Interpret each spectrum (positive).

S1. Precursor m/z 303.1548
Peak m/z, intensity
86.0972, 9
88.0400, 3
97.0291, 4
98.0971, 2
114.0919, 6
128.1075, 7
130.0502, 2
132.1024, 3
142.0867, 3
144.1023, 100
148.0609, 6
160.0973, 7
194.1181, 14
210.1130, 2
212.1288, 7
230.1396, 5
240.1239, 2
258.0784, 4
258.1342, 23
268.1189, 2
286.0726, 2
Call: Composition C13H23N2O6+; not identified further. RT 7.5 min.

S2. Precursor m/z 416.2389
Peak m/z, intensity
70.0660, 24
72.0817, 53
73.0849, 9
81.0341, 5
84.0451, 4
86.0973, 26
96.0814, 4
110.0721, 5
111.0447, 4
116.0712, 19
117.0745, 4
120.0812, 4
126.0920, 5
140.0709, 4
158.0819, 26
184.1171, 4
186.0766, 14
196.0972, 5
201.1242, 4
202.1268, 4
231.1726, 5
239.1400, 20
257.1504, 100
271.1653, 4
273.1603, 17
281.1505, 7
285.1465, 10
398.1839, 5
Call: Ion C19H34N3O7+, likely [M+H]+ of C19H33N3O7; structure open. RT 7.6 min.

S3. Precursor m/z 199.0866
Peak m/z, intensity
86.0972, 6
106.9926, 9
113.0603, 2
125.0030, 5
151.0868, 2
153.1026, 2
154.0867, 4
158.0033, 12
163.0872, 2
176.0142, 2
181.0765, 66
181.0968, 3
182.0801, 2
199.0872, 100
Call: Ion C12H11N2O+, likely [M+H]+ of C12H10N2O; structure open. RT 7.5 min.
Ranked candidates for C12H10N2O [M+H]+: OCc1nccc2c1[nH]c1ccccc12: 7% | 9H-pyrido[3,4-b]indol-3-ylmethanol, OCc1cc2c(cn1)[nH]c1ccccc12: 5% | 4-Nitrosodiphenylamine, O=Nc1ccc(Nc2ccccc2)cc1: 3% | none of these: 85%

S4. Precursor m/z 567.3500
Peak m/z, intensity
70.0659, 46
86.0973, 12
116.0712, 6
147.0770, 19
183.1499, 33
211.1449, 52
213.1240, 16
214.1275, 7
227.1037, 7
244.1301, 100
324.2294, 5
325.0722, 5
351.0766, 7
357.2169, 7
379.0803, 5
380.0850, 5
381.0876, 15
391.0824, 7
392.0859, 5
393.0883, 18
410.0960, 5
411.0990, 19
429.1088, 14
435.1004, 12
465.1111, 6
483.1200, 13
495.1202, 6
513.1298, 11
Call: Ion C27H47N6O7+, likely [M+H]+ of C27H46N6O7; structure open. RT 7.6 min.

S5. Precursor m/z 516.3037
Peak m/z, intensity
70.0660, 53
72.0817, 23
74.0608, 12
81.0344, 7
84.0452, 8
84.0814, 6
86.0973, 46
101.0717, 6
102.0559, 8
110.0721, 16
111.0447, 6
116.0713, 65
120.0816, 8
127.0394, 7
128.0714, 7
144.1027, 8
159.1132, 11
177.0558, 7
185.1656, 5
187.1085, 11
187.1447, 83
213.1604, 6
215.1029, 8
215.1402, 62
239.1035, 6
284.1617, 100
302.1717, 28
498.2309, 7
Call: Ion C23H42N5O8+, likely [M+H]+ of C23H41N5O8; structure open. RT 7.5 min.

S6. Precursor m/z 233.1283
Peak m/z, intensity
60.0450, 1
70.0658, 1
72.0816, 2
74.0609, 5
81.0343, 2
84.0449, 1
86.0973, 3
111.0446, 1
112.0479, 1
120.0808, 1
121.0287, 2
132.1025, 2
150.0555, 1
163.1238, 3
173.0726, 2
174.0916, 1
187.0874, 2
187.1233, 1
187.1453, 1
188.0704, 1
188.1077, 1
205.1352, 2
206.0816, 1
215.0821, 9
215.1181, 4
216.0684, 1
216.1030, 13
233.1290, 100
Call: Composition C13H17N2O2+; not identified further. RT 7.6 min.

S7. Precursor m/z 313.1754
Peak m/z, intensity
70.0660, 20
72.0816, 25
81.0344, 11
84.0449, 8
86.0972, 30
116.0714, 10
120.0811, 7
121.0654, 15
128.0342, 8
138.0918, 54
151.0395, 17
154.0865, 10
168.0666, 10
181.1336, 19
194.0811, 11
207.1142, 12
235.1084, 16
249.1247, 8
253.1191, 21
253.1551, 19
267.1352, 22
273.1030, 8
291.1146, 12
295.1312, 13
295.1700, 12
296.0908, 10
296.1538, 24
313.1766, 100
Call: Composition C15H25N2O5+; not identified further. RT 7.5 min.

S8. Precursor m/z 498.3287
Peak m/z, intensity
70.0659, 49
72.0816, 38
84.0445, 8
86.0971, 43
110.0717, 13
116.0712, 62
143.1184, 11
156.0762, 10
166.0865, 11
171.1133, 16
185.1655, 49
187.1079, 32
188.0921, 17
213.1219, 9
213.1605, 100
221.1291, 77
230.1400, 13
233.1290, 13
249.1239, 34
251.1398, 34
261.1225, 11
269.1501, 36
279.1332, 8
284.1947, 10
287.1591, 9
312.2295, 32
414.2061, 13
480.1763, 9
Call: Ion C24H44N5O6+, likely [M+H]+ of C24H43N5O6; structure open. RT 7.5 min.

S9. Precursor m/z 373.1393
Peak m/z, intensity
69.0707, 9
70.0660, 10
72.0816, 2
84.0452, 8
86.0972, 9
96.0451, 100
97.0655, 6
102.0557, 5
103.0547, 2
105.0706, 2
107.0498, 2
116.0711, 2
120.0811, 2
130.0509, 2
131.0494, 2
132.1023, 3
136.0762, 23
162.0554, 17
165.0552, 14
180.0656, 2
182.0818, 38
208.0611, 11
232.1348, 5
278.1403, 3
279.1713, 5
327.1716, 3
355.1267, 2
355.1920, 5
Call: Best ion formula, uncertain: C19H21N2O6+. RT 7.5 min.

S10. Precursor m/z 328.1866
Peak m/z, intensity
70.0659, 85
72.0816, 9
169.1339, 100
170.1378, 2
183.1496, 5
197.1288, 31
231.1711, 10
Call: Ion C15H26N3O5+, likely [M+H]+ of C15H25N3O5; structure open. RT 7.5 min.

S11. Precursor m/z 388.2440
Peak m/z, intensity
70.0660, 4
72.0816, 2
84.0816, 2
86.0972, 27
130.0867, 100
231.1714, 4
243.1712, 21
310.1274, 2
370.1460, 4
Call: Ion C18H34N3O6+, likely [M+H]+ of C18H33N3O6; structure open. RT 7.6 min.

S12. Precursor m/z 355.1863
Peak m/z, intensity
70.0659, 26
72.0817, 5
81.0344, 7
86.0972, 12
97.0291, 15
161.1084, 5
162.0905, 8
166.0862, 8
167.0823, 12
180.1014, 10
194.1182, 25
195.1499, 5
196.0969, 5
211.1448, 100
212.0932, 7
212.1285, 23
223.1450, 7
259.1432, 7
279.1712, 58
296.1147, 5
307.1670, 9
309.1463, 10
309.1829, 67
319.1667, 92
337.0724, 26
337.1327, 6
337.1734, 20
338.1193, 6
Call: Ion C17H27N2O6+, likely [M+H]+ of C17H26N2O6; structure open. RT 7.5 min.

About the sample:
Source given for the study: cereal vinegar sediment (food)
MS platform: Q Exactive HF-X
Preparation in this study: 100 mg sediment extracted with 80% methanol containing 2-chlorophenylalanine, bead grinding, ultrasonication, centrifugation, 0.22 um filtration. Vanquish UHPLC, HSS T3 column, Q Exactive HF-X, positive mode, DDA HCD.
Extract: 80% methanol
Material: cereal vinegar sediment
Method: positive mode, HSS T3, Q Exactive HF-X
Project: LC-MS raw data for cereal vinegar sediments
Tags: cereal vinegar sediment, LC-MS
